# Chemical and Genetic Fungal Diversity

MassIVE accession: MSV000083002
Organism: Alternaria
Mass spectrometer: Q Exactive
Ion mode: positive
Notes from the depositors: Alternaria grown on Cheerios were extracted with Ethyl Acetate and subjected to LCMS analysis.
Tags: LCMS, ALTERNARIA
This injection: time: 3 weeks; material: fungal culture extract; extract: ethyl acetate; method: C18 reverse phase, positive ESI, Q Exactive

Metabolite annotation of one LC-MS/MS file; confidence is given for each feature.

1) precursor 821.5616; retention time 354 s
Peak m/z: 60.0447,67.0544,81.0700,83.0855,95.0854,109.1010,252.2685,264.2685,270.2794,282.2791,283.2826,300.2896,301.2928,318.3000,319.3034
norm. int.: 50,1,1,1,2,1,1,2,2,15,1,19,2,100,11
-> No annotation.

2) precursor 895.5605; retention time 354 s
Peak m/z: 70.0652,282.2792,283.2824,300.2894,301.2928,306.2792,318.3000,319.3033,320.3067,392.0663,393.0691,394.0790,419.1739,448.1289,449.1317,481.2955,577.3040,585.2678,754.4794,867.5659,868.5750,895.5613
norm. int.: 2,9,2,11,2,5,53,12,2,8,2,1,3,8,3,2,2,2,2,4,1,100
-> No annotation.

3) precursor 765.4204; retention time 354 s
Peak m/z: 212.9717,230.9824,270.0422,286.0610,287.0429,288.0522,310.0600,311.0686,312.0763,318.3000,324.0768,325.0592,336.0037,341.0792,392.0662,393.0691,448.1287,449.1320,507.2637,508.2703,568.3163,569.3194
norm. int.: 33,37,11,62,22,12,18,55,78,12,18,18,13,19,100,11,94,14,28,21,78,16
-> Not annotated.

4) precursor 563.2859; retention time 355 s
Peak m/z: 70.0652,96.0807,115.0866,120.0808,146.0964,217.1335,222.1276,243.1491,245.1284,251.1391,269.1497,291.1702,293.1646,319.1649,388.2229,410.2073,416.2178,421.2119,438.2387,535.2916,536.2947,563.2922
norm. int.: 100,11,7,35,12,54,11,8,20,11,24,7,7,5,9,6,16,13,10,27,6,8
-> Likely formula C31H38N4O6 ([M+H]+, ion C31H39N4O6+). Class: Peptidomimetics.
Fragment ions: m/z 563.2922 C31H39N4O6+ precursor | m/z 535.2916 C30H39N4O5+ (loss of CO) | m/z 438.2387 C25H32N3O4+ | m/z 421.2119 C25H29N2O4+ | m/z 416.2178 C22H30N3O5+ | m/z 410.2073 C23H28N3O4+ | m/z 388.2229 C21H30N3O4+ | m/z 319.1649 C17H23N2O4+ | m/z 293.1646 C19H21N2O+ | m/z 291.1702 C16H23N2O3+ | m/z 269.1497 C13H21N2O4+ | m/z 251.1391 C13H19N2O3+ | m/z 245.1284 C14H17N2O2+ | m/z 243.1491 C15H19N2O+ | m/z 222.1276 C16H16N+ | m/z 217.1335 C13H17N2O+ | m/z 146.0964 C10H12N+ | m/z 120.0808 C8H10N+ | m/z 115.0866 C5H11N2O+ | m/z 96.0807 C6H10N+ | m/z 70.0652 C4H8N+
Chance of each structure for C31H38N4O6 [M+H]+: 21% CC1NC(=O)C(C(C)C)OC(=O)C(Cc2ccccc2)NC(=O)C(Cc2ccccc2)NC(=O)C2CCCN2C1=O (in silico) | 3% COC(=O)CCCCC1NC(=O)C2CCCN2C(=O)C(Cc2ccccc2)NC(=O)C(Cc2ccccc2)NC1=O | 76% something else

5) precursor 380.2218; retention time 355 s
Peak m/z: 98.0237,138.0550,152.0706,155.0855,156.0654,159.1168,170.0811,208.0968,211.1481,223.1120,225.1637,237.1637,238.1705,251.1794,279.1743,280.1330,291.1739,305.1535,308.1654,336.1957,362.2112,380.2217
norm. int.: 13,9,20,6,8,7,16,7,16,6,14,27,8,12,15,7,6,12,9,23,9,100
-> The ion is C24H30NO3+.
Fragment ions: m/z 380.2217 C24H30NO3+ precursor | m/z 362.2112 C24H28NO2+ (loss of H2O) | m/z 336.1957 C22H26NO2+ (loss of C2H4O) | m/z 308.1654 C20H22NO2+ (loss of C4H8O) | m/z 305.1535 C21H21O2+ (loss of C3H9NO) | m/z 291.1739 C21H23O+ (loss of C3H7NO2) | m/z 280.1330 C18H18NO2+ | m/z 279.1743 C20H23O+ | m/z 251.1794 C19H23+ | m/z 237.1637 C18H21+ | m/z 225.1637 C17H21+ | m/z 223.1120 C16H15O+ | m/z 211.1481 C16H19+ | m/z 208.0968 C11H14NO3+ | m/z 170.0811 C8H12NO3+ | m/z 159.1168 C12H15+ | m/z 156.0654 C7H10NO3+ | m/z 155.0855 C12H11+ | m/z 152.0706 C8H10NO2+ | m/z 138.0550 C7H8NO2+ | m/z 98.0237 C4H4NO2+

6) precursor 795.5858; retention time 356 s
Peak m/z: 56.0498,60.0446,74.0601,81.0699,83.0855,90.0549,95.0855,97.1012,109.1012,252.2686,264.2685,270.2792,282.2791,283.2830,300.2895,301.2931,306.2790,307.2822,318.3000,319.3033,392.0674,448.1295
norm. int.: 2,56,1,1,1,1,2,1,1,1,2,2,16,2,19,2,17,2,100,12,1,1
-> Unassigned.

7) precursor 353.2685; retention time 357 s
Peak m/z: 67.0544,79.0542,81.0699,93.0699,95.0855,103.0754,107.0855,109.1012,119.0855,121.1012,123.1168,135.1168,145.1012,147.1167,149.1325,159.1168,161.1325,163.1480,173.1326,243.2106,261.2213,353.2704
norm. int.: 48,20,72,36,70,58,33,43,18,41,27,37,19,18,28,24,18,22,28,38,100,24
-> Lipid MG 18:3 (C21H36O4, [M+H]+); chains and positions are not fixed.
Fragment ions: m/z 353.2704 C21H37O4+ precursor | m/z 261.2213 C18H29O+ (loss of C3H8O3) | m/z 243.2106 C18H27+ | m/z 173.1326 C13H17+ | m/z 163.1480 C12H19+ | m/z 161.1325 C12H17+ | m/z 159.1168 C12H15+ | m/z 149.1325 C11H17+ | m/z 147.1167 C11H15+ | m/z 145.1012 C11H13+ | m/z 135.1168 C10H15+ | m/z 123.1168 C9H15+ | m/z 121.1012 C9H13+ | m/z 119.0855 C9H11+ | m/z 109.1012 C8H13+ | m/z 107.0855 C8H11+ | m/z 103.0754 C5H11O2+ | m/z 95.0855 C7H11+ | m/z 93.0699 C7H9+ | m/z 81.0699 C6H9+ | m/z 79.0542 C6H7+ | m/z 67.0544 C5H7+

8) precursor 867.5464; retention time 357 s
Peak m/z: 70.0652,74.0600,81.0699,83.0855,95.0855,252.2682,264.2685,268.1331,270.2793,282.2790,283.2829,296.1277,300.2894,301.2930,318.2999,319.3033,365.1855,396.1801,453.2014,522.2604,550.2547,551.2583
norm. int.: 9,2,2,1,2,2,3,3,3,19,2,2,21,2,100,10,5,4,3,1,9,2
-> Unknown.
